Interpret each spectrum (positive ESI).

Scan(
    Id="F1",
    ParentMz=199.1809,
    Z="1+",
    peaks=[(72.045, 8, "C3H6NO+ (loss of C8H17N)"), (74.097, 100, "C4H12N+ (loss of C7H11NO)"), (83.086, 7, "C6H11+ (loss of C5H12N2O)"), (100.076, 36, "C5H10NO+ (loss of C6H13N)"), (199.181, 25, "precursor")]
)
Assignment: Ion C11H23N2O+, likely [M+H]+ of C11H22N2O; structure open. Likely class: Organic carbonic acids and derivatives. Estimated probability 0.96. Elutes at 16.2 min.
Ranked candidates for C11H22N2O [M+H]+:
3-cyclohexyl-1,1-diethylurea, CCN(CC)C(=O)NC1CCCCC1: 0.20
none of these: 0.80

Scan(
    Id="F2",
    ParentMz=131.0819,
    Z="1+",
    peaks=[(72.045, 5, "C3H6NO+ (loss of C2H5NO)"), (73.029, 5, "C3H5O2+ (loss of C2H6N2)"), (85.077, 100, "C4H9N2+ (loss of CH2O2)"), (86.061, 25, "C4H8NO+ (loss of CH3NO)"), (90.056, 37, "C3H8NO2+ (loss of C2H3N)"), (114.056, 23, "C5H8NO2+ (loss of NH3)"), (131.082, 65, "precursor")]
)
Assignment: Ion formula C5H11N2O2+; adduct and structure open. Likely class: Carboxylic acids and derivatives. Estimated probability 1.00. Elutes at 16.1 min.

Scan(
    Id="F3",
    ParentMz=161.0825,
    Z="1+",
    peaks=[(52.019, 5, "C3H2N+ (loss of C5H7N3)"), (54.035, 18, "C3H4N+ (loss of C5H5N3)"), (66.035, 5, "C4H4N+ (loss of C4H5N3)"), (67.030, 9, "C3H3N2+ (loss of C5H6N2)"), (68.050, 47, "C4H6N+ (loss of C4H3N3)"), (69.046, 12, "C3H5N2+ (loss of C5H4N2)"), (79.030, 21, "C4H3N2+ (loss of C4H6N2)"), (92.050, 8, "C6H6N+ (loss of C2H3N3)"), (93.045, 75, "C5H5N2+ (loss of C3H4N2)"), (94.053, 4), (95.061, 21, "C5H7N2+ (loss of C3H2N2)"), (96.045, 31), (107.061, 6, "C6H7N2+ (loss of C2H2N2)"), (108.056, 7, "C5H6N3+ (loss of C3H3N)"), (111.056, 11), (119.061, 16, "C7H7N2+ (loss of CH2N2)"), (120.056, 86, "C6H6N3+ (loss of C2H3N)"), (121.064, 29, "C6H7N3+•"), (133.065, 34), (134.072, 19, "C7H8N3+ (loss of HCN)"), (136.051, 5), (161.083, 100, "precursor")]
)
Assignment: Ion formula C8H9N4+; adduct and structure open. Estimated probability 1.00. Elutes at 16.3 min.

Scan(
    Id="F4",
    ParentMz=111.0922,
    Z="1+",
    peaks=[(55.055, 15, "C4H7+ (loss of C2H4N2)"), (56.050, 6, "C3H6N+ (loss of C3H5N)"), (67.055, 5, "C5H7+ (loss of CH4N2)"), (68.050, 7, "C4H6N+ (loss of C2H5N)"), (69.045, 3, "C3H5N2+ (loss of C3H6)"), (69.071, 9, "C5H9+ (loss of CH2N2)"), (70.066, 33, "C4H8N+ (loss of C2H3N)"), (71.074, 7), (83.050, 4), (83.061, 5, "C4H7N2+ (loss of C2H4)"), (84.081, 41, "C5H10N+ (loss of HCN)"), (84.930, 2), (93.070, 4), (94.066, 26, "C6H8N+ (loss of NH3)"), (96.069, 11), (111.092, 100, "precursor")]
)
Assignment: Ion formula C6H11N2+; adduct and structure open. Estimated probability 1.00. Elutes at 16.2 min.

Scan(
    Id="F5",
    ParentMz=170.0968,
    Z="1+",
    peaks=[(83.007, 2), (92.050, 18, "C6H6N+ (loss of C6H6)"), (93.058, 14, "C6H7N+•"), (107.010, 2), (170.097, 100, "precursor")]
)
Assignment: Ion formula C12H12N+; adduct and structure open. Likely class: Benzene and substituted derivatives. Estimated probability 1.00. Elutes at 16.0 min.

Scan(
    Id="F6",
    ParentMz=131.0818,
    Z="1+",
    peaks=[(70.066, 5, "C4H8N+ (loss of CH3NO2)"), (73.029, 9, "C3H5O2+ (loss of C2H6N2)"), (85.077, 100, "C4H9N2+ (loss of CH2O2)"), (86.061, 20, "C4H8NO+ (loss of CH3NO)"), (90.056, 37, "C3H8NO2+ (loss of C2H3N)"), (113.072, 5, "C5H9N2O+ (loss of H2O)"), (114.055, 24, "C5H8NO2+ (loss of NH3)"), (131.082, 64, "precursor")]
)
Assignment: Ion formula C5H11N2O2+; adduct and structure open. Estimated probability 1.00. Elutes at 16.2 min.

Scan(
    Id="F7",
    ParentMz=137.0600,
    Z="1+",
    peaks=[(53.039, 16, "C4H5+ (loss of C4H4O2)"), (67.055, 11, "C5H7+ (loss of C3H2O2)"), (68.050, 10), (81.046, 7), (81.071, 43, "C6H9+ (loss of C2O2)"), (91.055, 100, "C7H7+ (loss of CH2O2)"), (93.070, 63, "C7H9+ (loss of CO2)"), (95.050, 44, "C6H7O+ (loss of C2H2O)"), (95.061, 17), (95.086, 50), (105.034, 90, "C7H5O+ (loss of CH4O)"), (105.045, 13), (109.066, 6, "C7H9O+ (loss of CO)"), (137.060, 21, "precursor")]
)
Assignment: Ion formula C8H9O2+; adduct and structure open. Likely class: Benzene and substituted derivatives. Estimated probability 1.00. Elutes at 16.1 min.

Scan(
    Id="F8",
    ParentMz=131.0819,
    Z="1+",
    peaks=[(73.029, 6, "C3H5O2+ (loss of C2H6N2)"), (85.077, 100, "C4H9N2+ (loss of CH2O2)"), (86.061, 17, "C4H8NO+ (loss of CH3NO)"), (90.056, 36, "C3H8NO2+ (loss of C2H3N)"), (114.056, 22, "C5H8NO2+ (loss of NH3)"), (131.082, 63, "precursor")]
)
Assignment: Ion formula C5H11N2O2+; adduct and structure open. Likely class: Carboxylic acids and derivatives. Estimated probability 1.00. Elutes at 16.3 min.

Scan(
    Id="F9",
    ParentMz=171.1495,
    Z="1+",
    peaks=[(55.055, 14, "C4H7+ (loss of C5H12N2O)"), (72.045, 100, "C3H6NO+ (loss of C6H13N)"), (83.086, 28, "C6H11+ (loss of C3H8N2O)"), (89.072, 98, "C3H9N2O+ (loss of C6H10)"), (171.149, 83, "precursor")]
)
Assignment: Ion C9H19N2O+, likely [M+H]+ of C9H18N2O; structure open. Estimated probability 0.90. Elutes at 16.0 min.
Ranked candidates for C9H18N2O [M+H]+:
3-Cyclohexyl-1,1-dimethylurea, CN(C)C(=O)NC1CCCCC1: 0.28
none of these: 0.72

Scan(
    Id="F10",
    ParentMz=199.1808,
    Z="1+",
    peaks=[(72.045, 6, "C3H6NO+ (loss of C8H17N)"), (74.097, 100, "C4H12N+ (loss of C7H11NO)"), (83.086, 10, "C6H11+ (loss of C5H12N2O)"), (84.960, 6), (100.076, 36, "C5H10NO+ (loss of C6H13N)"), (194.944, 7), (199.180, 19, "precursor")]
)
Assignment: Ion C11H23N2O+, likely [M+H]+ of C11H22N2O; structure open. Likely class: Organic carbonic acids and derivatives. Estimated probability 0.95. Elutes at 15.8 min.
Ranked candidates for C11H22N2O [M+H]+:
3-cyclohexyl-1,1-diethylurea, CCN(CC)C(=O)NC1CCCCC1: 0.20
none of these: 0.80

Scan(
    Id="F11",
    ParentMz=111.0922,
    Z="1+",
    peaks=[(54.972, 3), (55.019, 5), (55.055, 15, "C4H7+ (loss of C2H4N2)"), (56.050, 3, "C3H6N+ (loss of C3H5N)"), (66.058, 3), (67.055, 4, "C5H7+ (loss of CH4N2)"), (68.050, 3, "C4H6N+ (loss of C2H5N)"), (69.071, 7, "C5H9+ (loss of CH2N2)"), (70.066, 29, "C4H8N+ (loss of C2H3N)"), (71.074, 8), (80.106, 2), (83.050, 4), (83.061, 4, "C4H7N2+ (loss of C2H4)"), (84.082, 31, "C5H10N+ (loss of HCN)"), (93.071, 7), (94.066, 18, "C6H8N+ (loss of NH3)"), (96.069, 8), (111.092, 100, "precursor")]
)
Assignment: Ion formula C6H11N2+; adduct and structure open. Estimated probability 1.00. Elutes at 16.0 min.

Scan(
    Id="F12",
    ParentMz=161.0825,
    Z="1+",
    peaks=[(52.019, 6, "C3H2N+ (loss of C5H7N3)"), (54.035, 14, "C3H4N+ (loss of C5H5N3)"), (66.035, 5, "C4H4N+ (loss of C4H5N3)"), (67.030, 9, "C3H3N2+ (loss of C5H6N2)"), (68.050, 59, "C4H6N+ (loss of C4H3N3)"), (69.045, 13, "C3H5N2+ (loss of C5H4N2)"), (79.030, 27, "C4H3N2+ (loss of C4H6N2)"), (92.050, 11, "C6H6N+ (loss of C2H3N3)"), (93.045, 77, "C5H5N2+ (loss of C3H4N2)"), (95.061, 21, "C5H7N2+ (loss of C3H2N2)"), (96.045, 23), (105.045, 5, "C6H5N2+ (loss of C2H4N2)"), (107.061, 7, "C6H7N2+ (loss of C2H2N2)"), (108.056, 9, "C5H6N3+ (loss of C3H3N)"), (111.056, 11), (119.061, 20, "C7H7N2+ (loss of CH2N2)"), (120.056, 96, "C6H6N3+ (loss of C2H3N)"), (121.064, 28, "C6H7N3+•"), (133.065, 36), (134.072, 22, "C7H8N3+ (loss of HCN)"), (136.051, 7), (161.082, 100, "precursor")]
)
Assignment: Ion formula C8H9N4+; adduct and structure open. Estimated probability 1.00. Elutes at 16.2 min.

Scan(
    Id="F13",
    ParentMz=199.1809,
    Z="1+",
    peaks=[(72.045, 7, "C3H6NO+ (loss of C8H17N)"), (74.097, 100, "C4H12N+ (loss of C7H11NO)"), (83.086, 6, "C6H11+ (loss of C5H12N2O)"), (100.076, 21, "C5H10NO+ (loss of C6H13N)"), (193.947, 4), (194.944, 15), (199.181, 26, "precursor")]
)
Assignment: Ion C11H23N2O+, likely [M+H]+ of C11H22N2O; structure open. Likely class: Organic carbonic acids and derivatives. Estimated probability 0.94. Elutes at 15.8 min.
Ranked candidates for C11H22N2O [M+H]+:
3-cyclohexyl-1,1-diethylurea, CCN(CC)C(=O)NC1CCCCC1: 0.20
none of these: 0.80

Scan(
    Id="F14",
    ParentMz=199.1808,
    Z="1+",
    peaks=[(72.045, 7, "C3H6NO+ (loss of C8H17N)"), (74.097, 100, "C4H12N+ (loss of C7H11NO)"), (83.086, 8, "C6H11+ (loss of C5H12N2O)"), (100.076, 34, "C5H10NO+ (loss of C6H13N)"), (199.181, 24, "precursor")]
)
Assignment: Ion C11H23N2O+, likely [M+H]+ of C11H22N2O; structure open. Likely class: Organic carbonic acids and derivatives. Estimated probability 0.96. Elutes at 16.0 min.
Ranked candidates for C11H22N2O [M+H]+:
3-cyclohexyl-1,1-diethylurea, CCN(CC)C(=O)NC1CCCCC1: 0.20
none of these: 0.80

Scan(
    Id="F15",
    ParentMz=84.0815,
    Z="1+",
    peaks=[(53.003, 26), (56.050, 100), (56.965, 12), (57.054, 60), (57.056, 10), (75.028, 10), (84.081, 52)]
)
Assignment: Unassigned. Elutes at 16.1 min.

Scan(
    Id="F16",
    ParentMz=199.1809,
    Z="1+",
    peaks=[(72.045, 6, "C3H6NO+ (loss of C8H17N)"), (74.097, 100, "C4H12N+ (loss of C7H11NO)"), (83.086, 6, "C6H11+ (loss of C5H12N2O)"), (100.076, 26, "C5H10NO+ (loss of C6H13N)"), (194.944, 20), (199.180, 22, "precursor")]
)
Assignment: Ion C11H23N2O+, likely [M+H]+ of C11H22N2O; structure open. Likely class: Organic carbonic acids and derivatives. Estimated probability 0.94. Elutes at 15.9 min.
Ranked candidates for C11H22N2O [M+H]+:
3-cyclohexyl-1,1-diethylurea, CCN(CC)C(=O)NC1CCCCC1: 0.20
none of these: 0.80

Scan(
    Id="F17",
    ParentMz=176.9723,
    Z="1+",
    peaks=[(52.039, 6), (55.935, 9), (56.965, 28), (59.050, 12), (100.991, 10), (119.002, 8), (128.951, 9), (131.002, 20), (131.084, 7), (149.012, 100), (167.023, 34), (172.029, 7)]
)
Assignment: Unassigned. Elutes at 15.9 min.

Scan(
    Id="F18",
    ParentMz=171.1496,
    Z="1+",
    peaks=[(55.055, 10, "C4H7+ (loss of C5H12N2O)"), (72.045, 92, "C3H6NO+ (loss of C6H13N)"), (83.086, 28, "C6H11+ (loss of C3H8N2O)"), (89.072, 100, "C3H9N2O+ (loss of C6H10)"), (171.150, 87, "precursor")]
)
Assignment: Ion C9H19N2O+, likely [M+H]+ of C9H18N2O; structure open. Estimated probability 0.91. Elutes at 16.3 min.
Ranked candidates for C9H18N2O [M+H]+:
3-Cyclohexyl-1,1-dimethylurea, CN(C)C(=O)NC1CCCCC1: 0.28
none of these: 0.72

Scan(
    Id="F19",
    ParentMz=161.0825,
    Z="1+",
    peaks=[(54.035, 16, "C3H4N+ (loss of C5H5N3)"), (66.035, 7, "C4H4N+ (loss of C4H5N3)"), (67.030, 10, "C3H3N2+ (loss of C5H6N2)"), (68.050, 55, "C4H6N+ (loss of C4H3N3)"), (69.046, 9, "C3H5N2+ (loss of C5H4N2)"), (79.030, 25, "C4H3N2+ (loss of C4H6N2)"), (92.050, 11, "C6H6N+ (loss of C2H3N3)"), (93.045, 81, "C5H5N2+ (loss of C3H4N2)"), (94.053, 5), (95.061, 22, "C5H7N2+ (loss of C3H2N2)"), (96.045, 27), (107.061, 4, "C6H7N2+ (loss of C2H2N2)"), (108.056, 8, "C5H6N3+ (loss of C3H3N)"), (111.056, 10), (119.061, 22, "C7H7N2+ (loss of CH2N2)"), (119.086, 5), (120.056, 100, "C6H6N3+ (loss of C2H3N)"), (121.064, 30, "C6H7N3+•"), (133.065, 51, "C7H7N3+•"), (134.072, 23, "C7H8N3+ (loss of HCN)"), (136.051, 9), (161.083, 93, "precursor")]
)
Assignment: Ion formula C8H9N4+; adduct and structure open. Estimated probability 1.00. Elutes at 16.1 min.

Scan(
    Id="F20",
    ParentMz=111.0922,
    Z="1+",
    peaks=[(53.002, 3), (55.019, 4), (55.055, 20, "C4H7+ (loss of C2H4N2)"), (56.050, 7, "C3H6N+ (loss of C3H5N)"), (65.040, 3, "C5H5+ (loss of CH6N2)"), (67.055, 5, "C5H7+ (loss of CH4N2)"), (68.050, 6, "C4H6N+ (loss of C2H5N)"), (69.045, 3, "C3H5N2+ (loss of C3H6)"), (69.071, 11, "C5H9+ (loss of CH2N2)"), (70.066, 29, "C4H8N+ (loss of C2H3N)"), (71.074, 6), (83.050, 7), (83.061, 11, "C4H7N2+ (loss of C2H4)"), (84.081, 36, "C5H10N+ (loss of HCN)"), (91.055, 3), (93.070, 5), (94.066, 26, "C6H8N+ (loss of NH3)"), (96.069, 9), (111.092, 100, "precursor")]
)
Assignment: Ion formula C6H11N2+; adduct and structure open. Estimated probability 1.00. Elutes at 16.3 min.

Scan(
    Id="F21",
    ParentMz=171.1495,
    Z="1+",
    peaks=[(55.055, 9, "C4H7+ (loss of C5H12N2O)"), (69.071, 4, "C5H9+ (loss of C4H10N2O)"), (72.045, 93, "C3H6NO+ (loss of C6H13N)"), (83.086, 23, "C6H11+ (loss of C3H8N2O)"), (89.072, 100, "C3H9N2O+ (loss of C6H10)"), (171.150, 86, "precursor")]
)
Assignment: Ion C9H19N2O+, likely [M+H]+ of C9H18N2O; structure open. Estimated probability 0.90. Elutes at 16.1 min.
Ranked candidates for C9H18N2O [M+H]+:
3-Cyclohexyl-1,1-dimethylurea, CN(C)C(=O)NC1CCCCC1: 0.28
none of these: 0.72

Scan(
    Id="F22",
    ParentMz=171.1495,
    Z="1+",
    peaks=[(55.055, 11, "C4H7+ (loss of C5H12N2O)"), (72.045, 88, "C3H6NO+ (loss of C6H13N)"), (83.086, 24, "C6H11+ (loss of C3H8N2O)"), (89.072, 100, "C3H9N2O+ (loss of C6H10)"), (171.150, 80, "precursor")]
)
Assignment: Ion C9H19N2O+, likely [M+H]+ of C9H18N2O; structure open. Estimated probability 0.90. Elutes at 16.2 min.
Ranked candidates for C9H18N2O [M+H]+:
3-Cyclohexyl-1,1-dimethylurea, CN(C)C(=O)NC1CCCCC1: 0.28
none of these: 0.72

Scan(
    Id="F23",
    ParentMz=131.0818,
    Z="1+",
    peaks=[(85.077, 100, "C4H9N2+ (loss of CH2O2)"), (86.061, 15, "C4H8NO+ (loss of CH3NO)"), (90.056, 37, "C3H8NO2+ (loss of C2H3N)"), (93.037, 5), (114.055, 18, "C5H8NO2+ (loss of NH3)"), (131.082, 60, "precursor")]
)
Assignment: Ion formula C5H11N2O2+; adduct and structure open. Estimated probability 1.00. Elutes at 16.0 min.

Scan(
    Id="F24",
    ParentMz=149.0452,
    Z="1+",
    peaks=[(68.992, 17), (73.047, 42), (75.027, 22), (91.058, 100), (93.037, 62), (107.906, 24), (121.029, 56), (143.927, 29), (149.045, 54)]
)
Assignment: Not annotated. Elutes at 15.8 min.

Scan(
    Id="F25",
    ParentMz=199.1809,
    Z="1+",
    peaks=[(72.045, 8, "C3H6NO+ (loss of C8H17N)"), (74.097, 100, "C4H12N+ (loss of C7H11NO)"), (83.086, 6, "C6H11+ (loss of C5H12N2O)"), (100.076, 31, "C5H10NO+ (loss of C6H13N)"), (199.181, 21, "precursor")]
)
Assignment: Ion C11H23N2O+, likely [M+H]+ of C11H22N2O; structure open. Likely class: Organic carbonic acids and derivatives. Estimated probability 0.96. Elutes at 16.1 min.
Ranked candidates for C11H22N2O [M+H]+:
3-cyclohexyl-1,1-diethylurea, CCN(CC)C(=O)NC1CCCCC1: 0.20
none of these: 0.80

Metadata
Organism or sample type: Synechococcus elongatus
Mass spectrometer: Q Exactive HF
This injection: genotype: wild type; treatment: CutA protein flow injection; extract: 80% methanol
Title: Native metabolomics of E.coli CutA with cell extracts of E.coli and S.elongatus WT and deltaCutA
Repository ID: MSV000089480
